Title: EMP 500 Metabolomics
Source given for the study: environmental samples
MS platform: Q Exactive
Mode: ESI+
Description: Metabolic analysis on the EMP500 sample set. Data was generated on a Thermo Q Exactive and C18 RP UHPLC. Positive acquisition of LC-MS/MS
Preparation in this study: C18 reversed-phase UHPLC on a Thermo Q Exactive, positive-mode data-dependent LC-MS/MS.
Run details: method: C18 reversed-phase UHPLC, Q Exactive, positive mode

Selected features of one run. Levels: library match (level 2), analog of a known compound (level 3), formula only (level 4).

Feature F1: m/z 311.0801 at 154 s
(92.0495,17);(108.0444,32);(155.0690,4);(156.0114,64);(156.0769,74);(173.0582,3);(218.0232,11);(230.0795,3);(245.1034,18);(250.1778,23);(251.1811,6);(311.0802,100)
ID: Level 2: Sulfadimethoxine | C12H14N4O4S | [M+H]+ | COc1cc(NS(=O)(=O)c2ccc(N)cc2)nc(OC)n1 Alternative with the same formula: Sulfadoxine (COc1ncnc(NS(=O)(=O)c2ccc(N)cc2)c1OC). Class: Benzenoids / Benzene and substituted derivatives.
Annotated peaks: 92.0495 C6H6N+ | 108.0444 C6H6NO+ | 156.0114 C6H6NO2S+ | 156.0769 C6H10N3O2+ | 218.0232 C6H8N3O4S+ loss of C6H7N | 245.1034 C12H13N4O2+ loss of H2O2S | 311.0802 C12H15N4O4S+ precursor

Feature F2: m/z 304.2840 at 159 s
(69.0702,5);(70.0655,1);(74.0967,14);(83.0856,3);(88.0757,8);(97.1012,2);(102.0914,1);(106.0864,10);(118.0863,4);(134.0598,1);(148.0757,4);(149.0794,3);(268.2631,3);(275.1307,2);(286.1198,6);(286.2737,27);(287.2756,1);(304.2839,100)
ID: C17H38NO3+; most likely C17H37NO3 as [M+H]+. No structure assigned. Class: Organonitrogen compounds.
Ranked candidates for C17H37NO3 [M+H]+: 0.14 CCCCCCCCCCCC(O)CN(CCO)CCO (in silico) | 0.03 CCCCCCCCCC(O)CCCN(CCO)CCO (in silico) | 0.83 something else
Annotated peaks: 69.0702 C5H9+ | 70.0655 C4H8N+ | 74.0967 C4H12N+ | 83.0856 C6H11+ | 88.0757 C4H10NO+ | 97.1012 C7H13+ | 102.0914 C5H12NO+ | 106.0864 C4H12NO2+ | 118.0863 C5H12NO2+ | 268.2631 C17H34NO+ loss of 2 H2O | 286.2737 C17H36NO2+ loss of H2O | 304.2839 C17H38NO3+ precursor

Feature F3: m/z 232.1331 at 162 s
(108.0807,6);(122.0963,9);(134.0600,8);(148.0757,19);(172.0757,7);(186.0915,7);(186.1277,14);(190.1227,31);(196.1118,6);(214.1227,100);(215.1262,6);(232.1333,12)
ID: Composition C14H18NO2+; not identified further.
Annotated peaks: 108.0807 C7H10N+ | 122.0963 C8H12N+ | 134.0600 C8H8NO+ loss of C6H10O | 148.0757 C9H10NO+ loss of C5H8O | 172.0757 C11H10NO+ loss of C3H8O | 186.0915 C12H12NO+ loss of C2H6O | 186.1277 C13H16N+ loss of CH2O2 | 190.1227 C12H16NO+ loss of C2H2O | 196.1118 C14H14N+ loss of 2 H2O | 214.1227 C14H16NO+ loss of H2O | 232.1333 C14H18NO2+ precursor

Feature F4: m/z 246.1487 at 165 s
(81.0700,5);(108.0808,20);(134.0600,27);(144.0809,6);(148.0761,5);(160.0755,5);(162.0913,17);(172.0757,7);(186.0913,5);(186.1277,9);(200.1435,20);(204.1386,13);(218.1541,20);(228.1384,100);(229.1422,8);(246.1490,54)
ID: Composition C15H20NO2+; not identified further.
Annotated peaks: 81.0700 C6H9+ | 108.0808 C7H10N+ | 134.0600 C8H8NO+ | 144.0809 C10H10N+ | 148.0761 C9H10NO+ loss of C6H10O | 160.0755 C10H10NO+ loss of C5H10O | 162.0913 C10H12NO+ loss of C5H8O | 172.0757 C11H10NO+ loss of C4H10O | 186.0913 C12H12NO+ loss of C3H8O | 186.1277 C13H16N+ loss of C2H4O2 | 200.1435 C14H18N+ loss of CH2O2 | 204.1386 C13H18NO+ loss of C2H2O | 218.1541 C14H20NO+ loss of CO | 228.1384 C15H18NO+ loss of H2O | 246.1490 C15H20NO2+ precursor

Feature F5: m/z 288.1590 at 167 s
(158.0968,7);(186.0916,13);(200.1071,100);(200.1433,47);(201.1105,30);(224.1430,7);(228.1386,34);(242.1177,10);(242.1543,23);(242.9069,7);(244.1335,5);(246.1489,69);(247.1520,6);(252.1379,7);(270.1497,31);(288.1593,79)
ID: C17H22NO3+; most likely C17H21NO3 as [M+H]+. No structure assigned.
Annotated peaks: 158.0968 C11H12N+ | 186.0916 C12H12NO+ | 200.1071 C13H14NO+ loss of C4H8O2 | 200.1433 C14H18N+ loss of C3H4O3 | 224.1430 C16H18N+ loss of CH2O2 + H2O | 228.1386 C15H18NO+ loss of C2H4O2 | 242.1177 C15H16NO2+ loss of C2H6O | 242.1543 C16H20NO+ loss of CH2O2 | 244.1335 C15H18NO2+ loss of C2H4O | 246.1489 C15H20NO2+ loss of C2H2O | 252.1379 C17H18NO+ loss of 2 H2O | 270.1497 C17H20NO2+ loss of H2O | 288.1593 C17H22NO3+ precursor

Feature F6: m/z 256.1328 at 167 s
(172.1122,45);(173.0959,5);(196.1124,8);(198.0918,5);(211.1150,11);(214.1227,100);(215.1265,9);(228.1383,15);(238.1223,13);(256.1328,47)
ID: Composition C16H18NO2+; not identified further.
Annotated peaks: 172.1122 C12H14N+ loss of C4H4O2 | 173.0959 C12H13O+ loss of C4H5NO | 196.1124 C14H14N+ loss of C2H4O2 | 198.0918 C13H12NO+ loss of C3H6O | 214.1227 C14H16NO+ loss of C2H2O | 228.1383 C15H18NO+ loss of CO | 238.1223 C16H16NO+ loss of H2O | 256.1328 C16H18NO2+ precursor

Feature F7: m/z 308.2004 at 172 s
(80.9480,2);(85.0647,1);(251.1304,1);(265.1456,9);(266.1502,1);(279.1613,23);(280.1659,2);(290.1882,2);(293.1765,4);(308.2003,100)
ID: Ion formula probably C21H26NO+.
Annotated peaks: 85.0647 C5H9O+ | 265.1456 C18H19NO+• | 279.1613 C19H21NO+• | 293.1765 C20H23NO+• | 308.2003 C21H26NO+ precursor

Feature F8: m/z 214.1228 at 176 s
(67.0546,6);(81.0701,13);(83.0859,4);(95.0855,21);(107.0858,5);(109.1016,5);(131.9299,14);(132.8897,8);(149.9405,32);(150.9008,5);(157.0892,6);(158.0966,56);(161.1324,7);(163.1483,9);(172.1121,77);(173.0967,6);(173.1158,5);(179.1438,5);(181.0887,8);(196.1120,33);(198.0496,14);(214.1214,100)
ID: Composition C14H16NO+; not identified further.
Annotated peaks: 67.0546 C5H7+ | 81.0701 C6H9+ | 83.0859 C6H11+ | 95.0855 C7H11+ | 107.0858 C8H11+ | 109.1016 C8H13+ | 158.0966 C11H12N+ loss of C3H4O | 172.1121 C12H14N+ loss of C2H2O | 173.0967 C12H13O+ loss of C2H3N | 181.0887 C13H11N+• | 196.1120 C14H14N+ loss of H2O | 214.1214 C14H16NO+ precursor

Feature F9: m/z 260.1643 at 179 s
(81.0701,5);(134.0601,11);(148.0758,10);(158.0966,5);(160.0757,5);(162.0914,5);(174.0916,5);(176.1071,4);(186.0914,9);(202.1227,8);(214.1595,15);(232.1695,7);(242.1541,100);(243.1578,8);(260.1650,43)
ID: Composition C16H22NO2+; not identified further.
Annotated peaks: 81.0701 C6H9+ | 134.0601 C8H8NO+ | 148.0758 C9H10NO+ | 158.0966 C11H12N+ | 160.0757 C10H10NO+ | 162.0914 C10H12NO+ loss of C6H10O | 174.0916 C11H12NO+ loss of C5H10O | 176.1071 C11H14NO+ loss of C5H8O | 186.0914 C12H12NO+ loss of C4H10O | 202.1227 C13H16NO+ loss of C3H6O | 214.1595 C15H20N+ loss of CH2O2 | 232.1695 C15H22NO+ loss of CO | 242.1541 C16H20NO+ loss of H2O | 260.1650 C16H22NO2+ precursor

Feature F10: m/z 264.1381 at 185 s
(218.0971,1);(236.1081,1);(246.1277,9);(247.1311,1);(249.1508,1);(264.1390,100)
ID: Ion formula probably C18H18NO+.
Annotated peaks: 218.0971 C16H12N+ loss of C2H6O | 236.1081 C16H14NO+ loss of C2H4 | 246.1277 C18H16N+ loss of H2O | 264.1390 C18H18NO+ precursor

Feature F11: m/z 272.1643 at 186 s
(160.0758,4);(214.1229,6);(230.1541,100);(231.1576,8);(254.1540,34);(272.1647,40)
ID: C17H22NO2+; most likely C17H21NO2 as [M+H]+. No structure assigned.
Annotated peaks: 160.0758 C10H10NO+ | 214.1229 C14H16NO+ loss of C3H6O | 230.1541 C15H20NO+ loss of C2H2O | 254.1540 C17H20NO+ loss of H2O | 272.1647 C17H22NO2+ precursor

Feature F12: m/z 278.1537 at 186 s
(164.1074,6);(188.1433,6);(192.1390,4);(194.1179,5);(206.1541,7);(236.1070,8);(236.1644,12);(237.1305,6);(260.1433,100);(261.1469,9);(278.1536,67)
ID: Ion formula probably C19H20NO+.
Annotated peaks: 164.1074 C10H14NO+ | 236.1070 C16H14NO+ loss of C3H6 | 260.1433 C19H18N+ loss of H2O | 278.1536 C19H20NO+ precursor

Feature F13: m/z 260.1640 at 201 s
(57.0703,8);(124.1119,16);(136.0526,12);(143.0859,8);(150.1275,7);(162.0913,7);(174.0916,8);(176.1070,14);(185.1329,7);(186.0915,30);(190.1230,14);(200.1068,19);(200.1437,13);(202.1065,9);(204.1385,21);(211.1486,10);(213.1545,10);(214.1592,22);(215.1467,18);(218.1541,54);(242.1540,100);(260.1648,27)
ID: Composition C16H22NO2+; not identified further.
Annotated peaks: 57.0703 C4H9+ | 124.1119 C8H14N+ | 136.0526 C8H8O2+• | 143.0859 C11H11+ | 150.1275 C10H16N+ | 162.0913 C10H12NO+ loss of C6H10O | 174.0916 C11H12NO+ loss of C5H10O | 176.1070 C11H14NO+ loss of C5H8O | 185.1329 C14H17+ loss of C2H5NO2 | 186.0915 C12H12NO+ loss of C4H10O | 190.1230 C12H16NO+ loss of C4H6O | 200.1068 C13H14NO+ loss of C3H8O | 200.1437 C14H18N+ loss of C2H4O2 | 204.1385 C13H18NO+ loss of C3H4O | 214.1592 C15H20N+ loss of CH2O2 | 218.1541 C14H20NO+ loss of C2H2O | 242.1540 C16H20NO+ loss of H2O | 260.1648 C16H22NO2+ precursor

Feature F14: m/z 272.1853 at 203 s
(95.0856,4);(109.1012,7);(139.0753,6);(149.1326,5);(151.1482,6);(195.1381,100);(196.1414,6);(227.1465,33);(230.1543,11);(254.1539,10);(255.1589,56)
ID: C14H26NO4+; most likely C14H22O4 as [M+NH4]+. No structure assigned.
Ranked candidates for C14H22O4 [M+NH4]+: 0.16 CCC1(C(C)C)OC(=O)C(=C(C)OC(C)=O)C1C | 0.06 CC(C)(C)CC(C)(C)C1=CC(=O)OC1CC(=O)O | 0.05 CCC1(CC)OC(=O)C(=C(C)OC(C)=O)C1(C)C | 0.73 something else
Annotated peaks: 95.0856 C7H11+ | 109.1012 C8H13+ | 139.0753 C8H11O2+ | 149.1326 C11H17+ | 151.1482 C11H19+ | 195.1381 C12H19O2+ loss of C2H7NO2 | 255.1589 C14H23O4+ loss of NH3

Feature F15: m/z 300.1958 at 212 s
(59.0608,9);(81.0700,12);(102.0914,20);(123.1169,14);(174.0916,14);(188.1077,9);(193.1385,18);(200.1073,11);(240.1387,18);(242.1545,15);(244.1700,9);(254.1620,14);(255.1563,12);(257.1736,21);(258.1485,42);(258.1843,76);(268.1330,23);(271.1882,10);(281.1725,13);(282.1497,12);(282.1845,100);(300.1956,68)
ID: Composition C19H26NO2+; not identified further.
Annotated peaks: 81.0700 C6H9+ | 102.0914 C5H12NO+ | 123.1169 C9H15+ | 174.0916 C11H12NO+ | 188.1077 C12H14NO+ | 200.1073 C13H14NO+ | 240.1387 C16H18NO+ loss of C3H8O | 242.1545 C16H20NO+ loss of C3H6O | 244.1700 C16H22NO+ loss of C3H4O | 258.1485 C16H20NO2+ loss of C3H6 | 258.1843 C17H24NO+ loss of C2H2O | 282.1845 C19H24NO+ loss of H2O | 300.1956 C19H26NO2+ precursor

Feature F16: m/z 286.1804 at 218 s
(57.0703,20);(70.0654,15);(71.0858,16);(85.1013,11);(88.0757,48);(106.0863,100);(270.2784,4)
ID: Ion formula probably C18H24NO2+.
Annotated peaks: 57.0703 C4H9+ | 70.0654 C4H8N+ | 71.0858 C5H11+ | 85.1013 C6H13+ | 88.0757 C4H10NO+ | 106.0863 C4H12NO2+

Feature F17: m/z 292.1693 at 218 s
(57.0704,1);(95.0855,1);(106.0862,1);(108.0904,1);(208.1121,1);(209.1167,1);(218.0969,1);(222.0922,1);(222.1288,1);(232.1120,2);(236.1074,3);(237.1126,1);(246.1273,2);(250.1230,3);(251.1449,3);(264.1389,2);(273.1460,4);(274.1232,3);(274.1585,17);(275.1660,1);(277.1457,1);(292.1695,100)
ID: C20H22NO+; most likely C20H21NO as [M+H]+. No structure assigned.
Ranked candidates for C20H21NO [M+H]+: 0.17 Butinoline, OC(C#CCN1CCCC1)(c1ccccc1)c1ccccc1 | 0.09 CC1(C)CC(=O)c2cc3c(nc2C1)-c1ccccc1CCC3 | 0.74 something else
Annotated peaks: 57.0704 C4H9+ | 95.0855 C7H11+ | 208.1121 C15H14N+ loss of C5H8O | 218.0969 C16H12N+ loss of C4H10O | 222.0922 C15H12NO+ loss of C5H10 | 222.1288 C16H16N+ loss of C4H6O | 232.1120 C17H14N+ loss of C3H8O | 236.1074 C16H14NO+ loss of C4H8 | 246.1273 C18H16N+ loss of C2H6O | 250.1230 C17H16NO+ loss of C3H6 | 264.1389 C18H18NO+ loss of C2H4 | 274.1585 C20H20N+ loss of H2O | 292.1695 C20H22NO+ precursor

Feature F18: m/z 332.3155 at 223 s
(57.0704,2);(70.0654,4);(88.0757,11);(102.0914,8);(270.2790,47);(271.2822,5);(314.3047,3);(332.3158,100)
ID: C19H42NO3+; most likely C19H41NO3 as [M+H]+. No structure assigned. Class: Organonitrogen compounds.
Ranked candidates for C19H41NO3 [M+H]+: 0.20 CCCCCCCCCCCCCN(CCO)CCOCCO (in silico) | 0.80 something else
Annotated peaks: 57.0704 C4H9+ | 70.0654 C4H8N+ | 88.0757 C4H10NO+ | 102.0914 C5H12NO+ | 270.2790 C17H36NO+ loss of C2H6O2 | 314.3047 C19H40NO2+ loss of H2O | 332.3158 C19H42NO3+ precursor

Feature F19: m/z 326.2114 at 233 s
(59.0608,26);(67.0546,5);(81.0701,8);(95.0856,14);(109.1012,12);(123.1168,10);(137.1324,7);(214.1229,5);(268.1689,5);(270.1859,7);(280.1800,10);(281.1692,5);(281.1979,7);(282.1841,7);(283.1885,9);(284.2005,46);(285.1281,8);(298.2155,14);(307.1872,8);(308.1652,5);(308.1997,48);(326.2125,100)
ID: Composition C21H28NO2+; not identified further.
Annotated peaks: 67.0546 C5H7+ | 81.0701 C6H9+ | 95.0856 C7H11+ | 109.1012 C8H13+ | 123.1168 C9H15+ | 137.1324 C10H17+ | 214.1229 C14H16NO+ | 268.1689 C18H22NO+ loss of C3H6O | 270.1859 C18H24NO+ loss of C3H4O | 282.1841 C19H24NO+ loss of C2H4O | 284.2005 C19H26NO+ loss of C2H2O | 298.2155 C20H28NO+ loss of CO | 308.1997 C21H26NO+ loss of H2O | 326.2125 C21H28NO2+ precursor

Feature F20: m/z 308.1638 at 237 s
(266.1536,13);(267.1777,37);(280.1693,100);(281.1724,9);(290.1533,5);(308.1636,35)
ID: Composition C20H22NO2+; not identified further. Possibly formed in the source.
Annotated peaks: 266.1536 C18H20NO+ loss of C2H2O | 280.1693 C19H22NO+ loss of CO | 290.1533 C20H20NO+ loss of H2O | 308.1636 C20H22NO2+ precursor

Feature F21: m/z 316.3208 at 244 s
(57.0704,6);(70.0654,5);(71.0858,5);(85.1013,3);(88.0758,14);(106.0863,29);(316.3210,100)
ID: Composition C19H42NO2+; not identified further.
Annotated peaks: 57.0704 C4H9+ | 71.0858 C5H11+ | 85.1013 C6H13+ | 316.3210 C19H42NO2+ precursor

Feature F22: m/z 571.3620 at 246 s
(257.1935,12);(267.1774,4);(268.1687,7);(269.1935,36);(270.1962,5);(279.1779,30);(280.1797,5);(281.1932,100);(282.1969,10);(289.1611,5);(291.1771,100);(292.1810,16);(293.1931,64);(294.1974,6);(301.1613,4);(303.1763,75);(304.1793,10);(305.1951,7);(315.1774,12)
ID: Not annotated.

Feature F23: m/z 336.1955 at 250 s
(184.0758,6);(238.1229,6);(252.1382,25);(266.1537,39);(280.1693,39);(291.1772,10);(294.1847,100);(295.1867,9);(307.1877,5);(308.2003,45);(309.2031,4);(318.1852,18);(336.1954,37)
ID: Ion formula probably C22H26NO2+.
Annotated peaks: 184.0758 C12H10NO+ | 238.1229 C16H16NO+ loss of C6H10O | 252.1382 C17H18NO+ loss of C5H8O | 266.1537 C18H20NO+ loss of C4H6O | 280.1693 C19H22NO+ loss of C3H4O | 294.1847 C20H24NO+ loss of C2H2O | 308.2003 C21H26NO+ loss of CO | 318.1852 C22H24NO+ loss of H2O | 336.1954 C22H26NO2+ precursor

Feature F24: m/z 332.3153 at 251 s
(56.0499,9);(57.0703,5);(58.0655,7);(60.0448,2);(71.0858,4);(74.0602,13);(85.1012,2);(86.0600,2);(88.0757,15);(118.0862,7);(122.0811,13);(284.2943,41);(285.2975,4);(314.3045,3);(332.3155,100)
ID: Composition C19H42NO3+; not identified further.
Annotated peaks: 56.0499 C3H6N+ | 57.0703 C4H9+ | 58.0655 C3H8N+ | 60.0448 C2H6NO+ | 71.0858 C5H11+ | 74.0602 C3H8NO+ | 85.1012 C6H13+ | 86.0600 C4H8NO+ | 88.0757 C4H10NO+ | 118.0862 C5H12NO2+ | 122.0811 C4H12NO3+ | 284.2943 C18H38NO+ loss of CH4O2 | 314.3045 C19H40NO2+ loss of H2O | 332.3155 C19H42NO3+ precursor

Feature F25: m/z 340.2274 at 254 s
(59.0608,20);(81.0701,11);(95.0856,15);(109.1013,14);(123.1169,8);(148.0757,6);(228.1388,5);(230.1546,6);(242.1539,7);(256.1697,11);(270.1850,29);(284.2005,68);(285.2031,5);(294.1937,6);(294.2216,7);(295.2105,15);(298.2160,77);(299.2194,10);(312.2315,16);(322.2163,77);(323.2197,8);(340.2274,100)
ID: Composition C22H30NO2+; not identified further.
Annotated peaks: 81.0701 C6H9+ | 95.0856 C7H11+ | 109.1013 C8H13+ | 123.1169 C9H15+ | 148.0757 C9H10NO+ | 228.1388 C15H18NO+ | 230.1546 C15H20NO+ | 242.1539 C16H20NO+ loss of C6H10O | 256.1697 C17H22NO+ loss of C5H8O | 270.1850 C18H24NO+ loss of C4H6O | 284.2005 C19H26NO+ loss of C3H4O | 294.2216 C21H28N+ loss of CH2O2 | 298.2160 C20H28NO+ loss of C2H2O | 312.2315 C21H30NO+ loss of CO | 322.2163 C22H28NO+ loss of H2O | 340.2274 C22H30NO2+ precursor
